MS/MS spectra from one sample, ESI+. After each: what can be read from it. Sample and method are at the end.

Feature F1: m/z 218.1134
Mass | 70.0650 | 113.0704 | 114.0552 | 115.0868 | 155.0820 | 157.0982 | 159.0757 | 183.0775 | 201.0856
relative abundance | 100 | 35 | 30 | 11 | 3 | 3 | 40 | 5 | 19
Putatively Acetylcitrulline (C8H15N3O4, [M+H]+): CC(=O)NC(CCCNC(N)=O)C(=O)O. Class: Carboxylic acids and derivatives. It comes off at 596 s.
Fragment ions: 183.0775: C8H11N2O3+ (loss of H2O + NH3); 159.0757: C6H11N2O3+ (loss of C2H5NO); 157.0982: C7H13N2O2+ (loss of CH3NO2); 155.0820: C7H11N2O2+ (loss of CH5NO2); 115.0868: C5H11N2O+; 114.0552: C5H8NO2+; 113.0704: C5H9N2O+; 70.0650: C4H8N+

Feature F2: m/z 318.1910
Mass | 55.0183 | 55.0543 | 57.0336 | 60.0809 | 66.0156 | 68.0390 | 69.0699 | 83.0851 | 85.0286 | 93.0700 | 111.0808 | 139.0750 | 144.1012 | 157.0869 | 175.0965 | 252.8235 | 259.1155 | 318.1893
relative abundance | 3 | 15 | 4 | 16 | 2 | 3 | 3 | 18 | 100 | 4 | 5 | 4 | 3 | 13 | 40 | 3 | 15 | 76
Putatively Suberoyl-L-carnitine (C15H27NO6, [M+H]+): C[N+](C)(C)C(CCC(=O)[O-])OC(=O)CCCCCCC(=O)O. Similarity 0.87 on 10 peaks. It comes off at 555 s.
Fragment ions: 318.1893: C15H28NO6+ precursor; 175.0965: C8H15O4+; 157.0869: C8H13O3+; 144.1012: C7H14NO2+; 139.0750: C8H11O2+; 111.0808: C7H11O+; 85.0286: C4H5O2+; 83.0851: C6H11+; 69.0699: C5H9+; 60.0809: C3H10N+ protonated trimethylamine

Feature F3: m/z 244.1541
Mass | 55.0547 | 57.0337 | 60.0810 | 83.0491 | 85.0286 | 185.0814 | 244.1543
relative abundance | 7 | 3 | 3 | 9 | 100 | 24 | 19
Lipid CAR 5:1 (C12H22NO4, [M]+), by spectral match. (acylcarnitine). It comes off at 454 s.
Fragment ions: 244.1543: C12H22NO4+ precursor; 185.0814: C9H13O4+ (loss of C3H9N); 85.0286: C4H5O2+; 83.0491: C5H7O+; 60.0810: C3H10N+; 57.0337: C3H5O+; 55.0547: C4H7+

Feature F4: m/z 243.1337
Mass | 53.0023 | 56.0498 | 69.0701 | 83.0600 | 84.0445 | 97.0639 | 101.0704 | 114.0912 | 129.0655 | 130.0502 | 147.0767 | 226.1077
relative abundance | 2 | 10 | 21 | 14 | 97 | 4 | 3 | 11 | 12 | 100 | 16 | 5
Level 2: C11H18N2O4 | [M+H]+ | CCCC=CC(=O)NC(CCC(N)=O)C(=O)O. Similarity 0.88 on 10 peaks. It comes off at 419 s.
Fragment ions: 226.1077: C11H16NO4+ (loss of NH3); 147.0767: C5H11N2O3+ (loss of C6H8O); 130.0502: C5H8NO3+; 129.0655: C5H9N2O2+; 114.0912: C6H12NO+; 101.0704: C4H9N2O+; 97.0639: C6H9O+; 84.0445: C4H6NO+; 83.0600: C4H7N2+; 69.0701: C5H9+

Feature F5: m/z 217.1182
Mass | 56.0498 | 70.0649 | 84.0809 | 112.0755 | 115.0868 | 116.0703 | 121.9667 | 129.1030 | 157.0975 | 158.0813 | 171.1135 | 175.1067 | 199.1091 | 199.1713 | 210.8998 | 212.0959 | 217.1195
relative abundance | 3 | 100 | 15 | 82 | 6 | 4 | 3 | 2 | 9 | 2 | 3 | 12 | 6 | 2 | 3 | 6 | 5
Neutral formula C9H16N2O4 ([M+H]+); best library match 2,5-Bis(acetylamino)pentanoic acid, SMILES CC(=O)NCCCC(NC(C)=O)C(=O)O. (Organic acids and derivatives > Carboxylic acids and derivatives). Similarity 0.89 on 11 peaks. It comes off at 487 s.
Fragment ions: 217.1195: C9H17N2O4+ precursor; 171.1135: C8H15N2O2+ (loss of CH2O2); 158.0813: C7H12NO3+ (loss of C2H5NO); 157.0975: C7H13N2O2+ (loss of C2H4O2); 129.1030: C6H13N2O+ (loss of C3H4O3); 116.0703: C5H10NO2+; 115.0868: C5H11N2O+; 112.0755: C6H10NO+; 84.0809: C5H10N+; 70.0649: C4H8N+

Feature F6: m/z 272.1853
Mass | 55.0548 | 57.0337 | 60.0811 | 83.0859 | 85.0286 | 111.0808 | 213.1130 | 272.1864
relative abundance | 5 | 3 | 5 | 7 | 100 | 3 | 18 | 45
CAR 7:1, C14H25NO4, [M+H]+; acylcarnitine by its class-specific fragments. It comes off at 423 s.
Fragment ions: 272.1864: C14H26NO4+ precursor; 213.1130: C11H17O4+ (loss of C3H9N); 85.0286: C4H5O2+; 83.0859: C6H11+; 60.0811: C3H10N+; 55.0548: C4H7+

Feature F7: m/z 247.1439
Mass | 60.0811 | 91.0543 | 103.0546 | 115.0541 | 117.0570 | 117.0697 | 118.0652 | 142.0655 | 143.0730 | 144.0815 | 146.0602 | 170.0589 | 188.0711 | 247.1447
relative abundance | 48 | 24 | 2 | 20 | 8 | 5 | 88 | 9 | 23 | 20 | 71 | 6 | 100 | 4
C14H18N2O2, seen as [M+H]+. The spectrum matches Hypaphorine, C[N+](C)(C)C(Cc1c[nH]c2ccccc12)C(=O)[O-] (MSI level 2). (Carboxylic acids and derivatives). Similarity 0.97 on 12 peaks. It comes off at 479 s.
Fragment ions: 247.1447: C14H19N2O2+ precursor; 188.0711: C11H10NO2+ (loss of C3H9N); 146.0602: C9H8NO+; 144.0815: C10H10N+; 143.0730: C10H9N+•; 142.0655: C10H8N+; 118.0652: C8H8N+; 117.0697: C9H9+; 115.0541: C9H7+; 91.0543: C7H7+; 60.0811: C3H10N+ protonated trimethylamine

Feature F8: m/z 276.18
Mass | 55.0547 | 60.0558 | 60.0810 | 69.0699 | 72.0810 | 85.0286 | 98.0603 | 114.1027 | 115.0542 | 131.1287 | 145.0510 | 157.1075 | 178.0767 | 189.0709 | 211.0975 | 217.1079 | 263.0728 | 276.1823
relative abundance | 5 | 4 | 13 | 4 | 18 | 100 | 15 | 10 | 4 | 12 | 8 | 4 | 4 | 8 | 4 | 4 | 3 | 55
CAR 6:0;O, C13H25NO5, [M+H]+; acylcarnitine by its class-specific fragments. Only the carbons, unsaturation and extra oxygens of the chain are known. It comes off at 483 s.
Fragment ions: 276.1823: C13H26NO5+ precursor; 217.1079: C10H17O5+ (loss of C3H9N); 115.0542: C9H7+; 98.0603: C5H8NO+; 85.0286: C4H5O2+; 72.0810: C4H10N+; 60.0810: C3H10N+; 55.0547: C4H7+

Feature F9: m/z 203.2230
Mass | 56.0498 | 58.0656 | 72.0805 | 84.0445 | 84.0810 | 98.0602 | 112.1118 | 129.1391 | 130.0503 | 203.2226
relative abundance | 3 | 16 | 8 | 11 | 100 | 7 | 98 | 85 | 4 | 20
Level 2: Spermine | C10H26N4 | [M+H]+ | NCCCNCCCCNCCCN. Compound class: Organic nitrogen compounds > Organonitrogen compounds. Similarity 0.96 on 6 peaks. It comes off at 503 s.
Fragment ions: 203.2226: C10H27N4+ precursor; 129.1391: C7H17N2+ (loss of C3H10N2); 84.0810: C5H10N+; 72.0805: C4H10N+; 58.0656: C3H8N+

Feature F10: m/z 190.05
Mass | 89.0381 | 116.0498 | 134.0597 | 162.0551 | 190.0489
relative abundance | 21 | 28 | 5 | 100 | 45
Neutral formula C10H7NO3 ([M+H]+); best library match Kynurenic acid, SMILES O=C(O)c1cc(=O)c2ccccc2[nH]1. Compound class: Organoheterocyclic compounds > Quinolines and derivatives. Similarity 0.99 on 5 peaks. It comes off at 421 s.
Fragment ions: 190.0489: C10H8NO3+ precursor; 162.0551: C9H8NO2+ (loss of CO); 134.0597: C8H8NO+ (loss of C2O2); 116.0498: C8H6N+ (loss of C2H2O3); 89.0381: C7H5+

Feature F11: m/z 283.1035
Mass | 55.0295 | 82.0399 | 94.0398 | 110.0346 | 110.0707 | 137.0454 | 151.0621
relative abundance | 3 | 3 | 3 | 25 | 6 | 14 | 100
1-Methylinosine, C11H14N4O5, [M+H]+, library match (level 2). SMILES Cn1cnc2c(ncn2C2OC(CO)C(O)C2O)c1=O. Compound class: Nucleosides, nucleotides, and analogues > Purine nucleosides. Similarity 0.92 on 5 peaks. It comes off at 461 s.
Fragment ions: 151.0621: C6H7N4O+; 110.0346: C4H4N3O+; 94.0398: C4H4N3+; 82.0399: C3H4N3+; 55.0295: C2H3N2+

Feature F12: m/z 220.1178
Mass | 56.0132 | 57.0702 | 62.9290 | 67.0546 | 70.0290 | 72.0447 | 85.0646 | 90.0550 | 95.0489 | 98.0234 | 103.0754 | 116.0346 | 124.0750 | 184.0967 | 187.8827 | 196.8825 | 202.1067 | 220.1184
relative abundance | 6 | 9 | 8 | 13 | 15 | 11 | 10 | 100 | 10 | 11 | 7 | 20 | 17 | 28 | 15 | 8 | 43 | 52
Putatively pantothenic acid (C9H17NO5, [M+H]+): CC(C)(CO)C(O)C(=O)NCCC(=O)O. Compound class: Organic oxygen compounds / Organooxygen compounds. It comes off at 495 s.
Fragment ions: 220.1184: C9H18NO5+ precursor; 202.1067: C9H16NO4+ (loss of H2O); 184.0967: C9H14NO3+ (loss of 2 H2O); 124.0750: C7H10NO+ (loss of C2H8O4); 116.0346: C4H6NO3+; 103.0754: C5H11O2+; 98.0234: C4H4NO2+; 95.0489: C6H7O+; 90.0550: C3H8NO2+; 85.0646: C5H9O+; 72.0447: C3H6NO+; 70.0290: C3H4NO+; 67.0546: C5H7+; 57.0702: C4H9+

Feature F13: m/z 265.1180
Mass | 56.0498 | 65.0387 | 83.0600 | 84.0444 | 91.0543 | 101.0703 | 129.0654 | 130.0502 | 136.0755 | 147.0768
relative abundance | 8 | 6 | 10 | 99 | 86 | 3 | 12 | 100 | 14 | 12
C13H16N2O4, seen as [M+H]+. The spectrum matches Phenylacetylglutamine, NC(=O)CCC(NC(=O)Cc1ccccc1)C(=O)O (MSI level 2). Compound class: Organic acids and derivatives / Carboxylic acids and derivatives. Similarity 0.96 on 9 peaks. It comes off at 384 s.
Fragment ions: 147.0768: C5H11N2O3+; 136.0755: C8H10NO+; 130.0502: C5H8NO3+; 129.0654: C5H9N2O2+; 101.0703: C4H9N2O+; 91.0543: C7H7+ benzyl/tropylium; 84.0444: C4H6NO+; 83.0600: C4H7N2+; 56.0498: C3H6N+

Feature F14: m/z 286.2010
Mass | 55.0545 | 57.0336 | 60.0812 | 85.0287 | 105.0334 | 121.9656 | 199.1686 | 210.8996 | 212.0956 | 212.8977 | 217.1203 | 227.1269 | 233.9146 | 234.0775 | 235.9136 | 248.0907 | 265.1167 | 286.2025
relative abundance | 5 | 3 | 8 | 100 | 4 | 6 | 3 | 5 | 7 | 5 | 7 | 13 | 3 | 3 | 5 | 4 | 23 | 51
Lipid: CAR 8:1 (C15H27NO4, [M+H]+). It comes off at 310 s.
Fragment ions: 286.2025: C15H28NO4+ precursor; 227.1269: C12H19O4+ (loss of C3H9N); 85.0287: C4H5O2+; 60.0812: C3H10N+; 55.0545: C4H7+

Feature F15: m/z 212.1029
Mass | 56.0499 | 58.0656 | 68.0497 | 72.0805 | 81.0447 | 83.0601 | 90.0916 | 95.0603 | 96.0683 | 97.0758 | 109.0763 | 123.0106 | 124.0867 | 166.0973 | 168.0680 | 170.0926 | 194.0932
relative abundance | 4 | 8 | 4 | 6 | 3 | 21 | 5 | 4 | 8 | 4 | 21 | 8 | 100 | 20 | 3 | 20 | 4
C9H13N3O3, [M+H]+: N-Acetyl-3-methylhistidine or an isomer (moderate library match). CC(=O)NC(Cc1cncn1C)C(=O)O. Compound class: Organic acids and derivatives > Carboxylic acids and derivatives. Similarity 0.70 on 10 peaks. It comes off at 476 s.
Fragment ions: 194.0932: C9H12N3O2+ (loss of H2O); 170.0926: C7H12N3O2+ (loss of C2H2O); 166.0973: C8H12N3O+ (loss of CH2O2); 124.0867: C6H10N3+ (loss of C3H4O3); 109.0763: C6H9N2+; 97.0758: C5H9N2+; 95.0603: C5H7N2+; 83.0601: C4H7N2+

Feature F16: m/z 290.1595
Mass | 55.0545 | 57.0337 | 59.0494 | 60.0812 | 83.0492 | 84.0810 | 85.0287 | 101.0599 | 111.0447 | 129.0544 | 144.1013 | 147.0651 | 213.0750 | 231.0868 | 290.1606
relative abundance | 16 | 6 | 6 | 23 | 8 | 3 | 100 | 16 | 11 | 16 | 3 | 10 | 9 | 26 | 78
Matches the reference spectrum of CAR 6:1;O2: C13H23NO6, ion [M+H]+. (acylcarnitine). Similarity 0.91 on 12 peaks. It comes off at 616 s.
Fragment ions: 290.1606: C13H24NO6+ precursor; 231.0868: C10H15O6+ (loss of C3H9N); 213.0750: C10H13O5+ (loss of C3H11NO); 144.1013: C7H14NO2+; 129.0544: C6H9O3+; 111.0447: C6H7O2+; 101.0599: C5H9O2+; 85.0287: C4H5O2+; 84.0810: C5H10N+; 83.0492: C5H7O+; 60.0812: C3H10N+; 59.0494: C3H7O+; 57.0337: C3H5O+; 55.0545: C4H7+

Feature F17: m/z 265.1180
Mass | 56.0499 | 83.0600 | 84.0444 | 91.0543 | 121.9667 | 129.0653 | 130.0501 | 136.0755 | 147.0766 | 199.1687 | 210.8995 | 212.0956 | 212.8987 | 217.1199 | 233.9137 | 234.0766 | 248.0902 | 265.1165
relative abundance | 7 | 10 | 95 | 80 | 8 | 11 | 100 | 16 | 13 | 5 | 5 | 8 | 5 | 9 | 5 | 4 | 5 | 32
Neutral formula C13H16N2O4 ([M+H]+); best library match Phenylacetylglutamine, SMILES NC(=O)CCC(NC(=O)Cc1ccccc1)C(=O)O. Compound class: Organic acids and derivatives > Carboxylic acids and derivatives. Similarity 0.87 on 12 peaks. It comes off at 321 s.
Fragment ions: 265.1165: C13H17N2O4+ precursor; 147.0766: C5H11N2O3+; 136.0755: C8H10NO+; 130.0501: C5H8NO3+; 129.0653: C5H9N2O2+; 91.0543: C7H7+ benzyl/tropylium; 84.0444: C4H6NO+; 83.0600: C4H7N2+; 56.0499: C3H6N+

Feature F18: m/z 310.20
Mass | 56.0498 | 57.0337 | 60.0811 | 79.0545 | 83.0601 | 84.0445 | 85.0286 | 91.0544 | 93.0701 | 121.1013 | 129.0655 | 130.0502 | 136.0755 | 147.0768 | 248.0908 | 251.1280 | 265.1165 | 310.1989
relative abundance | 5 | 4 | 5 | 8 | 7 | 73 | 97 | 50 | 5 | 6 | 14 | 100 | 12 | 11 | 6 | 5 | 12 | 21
CAR 10:3, C17H27NO4, [M+H]+; acylcarnitine by its class-specific fragments. It comes off at 420 s.
Fragment ions: 310.1989: C17H28NO4+ precursor; 251.1280: C14H19O4+ (loss of C3H9N); 136.0755: C8H10NO+; 130.0502: C5H8NO3+; 121.1013: C9H13+; 93.0701: C7H9+; 91.0544: C7H7+; 85.0286: C4H5O2+; 84.0445: C4H6NO+; 79.0545: C6H7+; 60.0811: C3H10N+; 57.0337: C3H5O+; 56.0498: C3H6N+

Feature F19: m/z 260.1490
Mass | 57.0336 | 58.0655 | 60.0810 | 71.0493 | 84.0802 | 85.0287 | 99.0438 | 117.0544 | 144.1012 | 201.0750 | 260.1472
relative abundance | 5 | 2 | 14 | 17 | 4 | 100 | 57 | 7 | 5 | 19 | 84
[M+H]+ of CAR 5:1;O, C12H21NO5 (rule-based lipid annotation). It comes off at 512 s.
Fragment ions: 260.1472: C12H22NO5+ precursor; 201.0750: C9H13O5+ (loss of C3H9N); 144.1012: C7H14NO2+; 117.0544: C5H9O3+; 99.0438: C5H7O2+; 85.0287: C4H5O2+; 71.0493: C4H7O+; 60.0810: C3H10N+; 57.0336: C3H5O+

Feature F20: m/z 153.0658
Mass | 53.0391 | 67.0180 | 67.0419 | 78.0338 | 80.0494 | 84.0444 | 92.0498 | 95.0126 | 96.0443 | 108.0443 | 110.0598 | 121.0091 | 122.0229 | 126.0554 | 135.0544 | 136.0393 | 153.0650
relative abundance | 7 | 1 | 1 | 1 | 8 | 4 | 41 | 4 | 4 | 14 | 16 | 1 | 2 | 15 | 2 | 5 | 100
C7H8N2O2, [M+H]+: Cn1ccc(=O)c(C(=N)O)c1 or an isomer (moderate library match). Class: Organoheterocyclic compounds / Pyridines and derivatives. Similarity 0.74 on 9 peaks. It comes off at 386 s.
Fragment ions: 153.0650: C7H9N2O2+ precursor; 136.0393: C7H6NO2+ (loss of NH3); 108.0443: C6H6NO+ (loss of CH3NO); 95.0126: C5H3O2+ (loss of C2H6N2); 92.0498: C6H6N+ (loss of CH3NO2); 84.0444: C4H6NO+ (loss of C3H3NO); 80.0494: C5H6N+ (loss of C2H3NO2); 78.0338: C5H4N+ (loss of C2H5NO2); 67.0180: C4H3O+ (loss of C3H6N2O); 53.0391: C4H5+

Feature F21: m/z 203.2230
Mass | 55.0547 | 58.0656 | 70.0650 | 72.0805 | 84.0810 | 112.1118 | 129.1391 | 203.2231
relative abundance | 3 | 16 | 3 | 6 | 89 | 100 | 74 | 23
[M+H]+, C10H26N4, NCCCNCCCCNCCCN, Spermine [level 2]. Belongs to Organonitrogen compounds. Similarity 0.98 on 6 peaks. It comes off at 604 s.
Fragment ions: 203.2231: C10H27N4+ precursor; 129.1391: C7H17N2+ (loss of C3H10N2); 84.0810: C5H10N+; 72.0805: C4H10N+; 70.0650: C4H8N+; 58.0656: C3H8N+

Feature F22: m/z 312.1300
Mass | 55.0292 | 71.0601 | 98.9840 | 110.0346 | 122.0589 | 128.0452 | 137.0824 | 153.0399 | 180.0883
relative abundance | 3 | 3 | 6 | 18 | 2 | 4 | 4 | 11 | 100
[M+H]+ of N2,N2-Dimethylguanosine (C12H17N5O5); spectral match. CN(C)c1nc(=O)c2ncn(C3OC(CO)C(O)C3O)c2[nH]1. Compound class: Nucleosides, nucleotides, and analogues > Purine nucleosides. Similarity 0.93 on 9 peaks. It comes off at 481 s.
Fragment ions: 180.0883: C7H10N5O+; 153.0399: C5H5N4O2+; 137.0824: C6H9N4+; 128.0452: C4H6N3O2+; 110.0346: C4H4N3O+; 71.0601: C3H7N2+; 55.0292: C2H3N2+

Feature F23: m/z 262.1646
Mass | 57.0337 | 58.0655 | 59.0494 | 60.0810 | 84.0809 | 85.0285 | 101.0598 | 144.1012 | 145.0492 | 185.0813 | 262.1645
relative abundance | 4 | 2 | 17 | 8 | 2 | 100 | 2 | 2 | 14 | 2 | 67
Level 3: CAR 5:0;O | C12H23NO5 | [M+H]+. It comes off at 554 s.
Fragment ions: 262.1645: C12H24NO5+ precursor; 145.0492: C6H9O4+; 85.0285: C4H5O2+; 60.0810: C3H10N+; 59.0494: C3H7O+

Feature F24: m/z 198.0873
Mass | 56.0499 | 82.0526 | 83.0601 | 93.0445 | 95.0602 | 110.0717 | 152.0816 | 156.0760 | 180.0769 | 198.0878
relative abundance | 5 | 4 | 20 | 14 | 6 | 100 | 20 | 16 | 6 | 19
C8H11N3O3, seen as [M+H]+. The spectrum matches N-Acetylhistidine, CC(=O)NC(Cc1cnc[nH]1)C(=O)O (MSI level 2). (Carboxylic acids and derivatives). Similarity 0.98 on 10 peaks. It comes off at 565 s.
Fragment ions: 198.0878: C8H12N3O3+ precursor; 180.0769: C8H10N3O2+ (loss of H2O); 156.0760: C6H10N3O2+ (loss of C2H2O); 152.0816: C7H10N3O+ (loss of CH2O2); 110.0717: C5H8N3+ histidine immonium; 95.0602: C5H7N2+; 93.0445: C5H5N2+; 83.0601: C4H7N2+; 56.0499: C3H6N+

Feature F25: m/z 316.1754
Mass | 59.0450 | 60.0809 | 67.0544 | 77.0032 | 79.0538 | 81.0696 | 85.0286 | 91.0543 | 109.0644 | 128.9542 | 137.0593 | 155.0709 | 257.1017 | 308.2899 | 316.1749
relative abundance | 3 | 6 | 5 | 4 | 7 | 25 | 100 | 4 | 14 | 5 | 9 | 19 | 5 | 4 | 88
Fragments are those of a acylcarnitine. Mass fits CAR 8:2;O2, C15H25NO6, as [M+H]+. Only the carbons, unsaturation and extra oxygens of the chain are known. It comes off at 581 s.
Fragment ions: 316.1749: C15H26NO6+ precursor; 257.1017: C12H17O6+ (loss of C3H9N); 155.0709: C8H11O3+; 137.0593: C8H9O2+; 109.0644: C7H9O+; 85.0286: C4H5O2+; 81.0696: C6H9+; 79.0538: C6H7+; 67.0544: C5H7+; 60.0809: C3H10N+

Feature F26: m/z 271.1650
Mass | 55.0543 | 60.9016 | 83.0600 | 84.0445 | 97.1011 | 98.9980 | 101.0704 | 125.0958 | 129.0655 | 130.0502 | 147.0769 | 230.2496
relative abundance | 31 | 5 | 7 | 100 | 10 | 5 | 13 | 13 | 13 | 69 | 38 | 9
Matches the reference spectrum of FA 8:1 amide of glutamine: C13H22N2O4, ion [M+H]+. (N-acyl amide). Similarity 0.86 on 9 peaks. It comes off at 404 s.
Fragment ions: 147.0769: C5H11N2O3+; 130.0502: C5H8NO3+; 129.0655: C5H9N2O2+; 125.0958: C8H13O+; 101.0704: C4H9N2O+; 97.1011: C7H13+; 84.0445: C4H6NO+; 83.0600: C4H7N2+; 55.0543: C4H7+

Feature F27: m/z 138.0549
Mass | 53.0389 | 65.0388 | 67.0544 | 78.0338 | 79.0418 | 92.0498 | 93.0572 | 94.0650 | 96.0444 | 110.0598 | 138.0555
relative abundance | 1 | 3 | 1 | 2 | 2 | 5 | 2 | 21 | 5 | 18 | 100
Trigonelline, C7H7NO2, [M+H]+, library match (level 2). SMILES C[n+]1cccc(C(=O)[O-])c1. (Organoheterocyclic compounds > Pyridines and derivatives). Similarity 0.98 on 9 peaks. It comes off at 612 s.
Fragment ions: 138.0555: C7H8NO2+ precursor; 110.0598: C6H8NO+ (loss of CO); 96.0444: C5H6NO+ (loss of C2H2O); 94.0650: C6H8N+ (loss of CO2); 92.0498: C6H6N+ (loss of CH2O2); 78.0338: C5H4N+ (loss of C2H4O2); 67.0544: C5H7+ (loss of C2HNO2); 65.0388: C5H5+ (loss of C2H3NO2); 53.0389: C4H5+ (loss of C3H3NO2)

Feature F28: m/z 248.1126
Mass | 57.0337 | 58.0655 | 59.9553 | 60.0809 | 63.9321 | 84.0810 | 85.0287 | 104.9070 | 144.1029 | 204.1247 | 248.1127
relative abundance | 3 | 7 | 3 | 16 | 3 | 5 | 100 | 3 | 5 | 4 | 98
Malonylcarnitine, C10H17NO6, [M+H]+, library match (level 2). SMILES C[N+](C)(C)CC(CC(=O)[O-])OC(=O)CC(=O)O Lipid shorthand: CAR 3:1;O2. (Fatty Acyls). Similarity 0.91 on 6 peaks. It comes off at 654 s.
Fragment ions: 248.1127: C10H18NO6+ precursor; 144.1029: C7H14NO2+; 85.0287: C4H5O2+ acylcarnitine marker; 60.0809: C3H10N+ protonated trimethylamine; 58.0655: C3H8N+ dimethyliminium; 57.0337: C3H5O+

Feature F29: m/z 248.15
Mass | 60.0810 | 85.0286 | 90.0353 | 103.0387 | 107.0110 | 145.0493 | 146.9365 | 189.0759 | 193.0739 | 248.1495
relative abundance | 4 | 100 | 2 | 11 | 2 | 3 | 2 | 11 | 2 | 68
Lipid: CAR 4:0;O (C11H21NO5, [M+H]+). It comes off at 578 s.
Fragment ions: 248.1495: C11H22NO5+ precursor; 189.0759: C8H13O5+ (loss of C3H9N); 103.0387: C4H7O3+; 85.0286: C4H5O2+

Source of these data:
Organism: Homo sapiens
Acquired on: Q Exactive
Sample metadata: material: urine; smoking: NonSmoker; clinical group: resistant hypertension patients; method: pHILIC, Q Exactive, positive mode MS/MS; extract: chloroform/methanol/water (1:3:1)
Dataset: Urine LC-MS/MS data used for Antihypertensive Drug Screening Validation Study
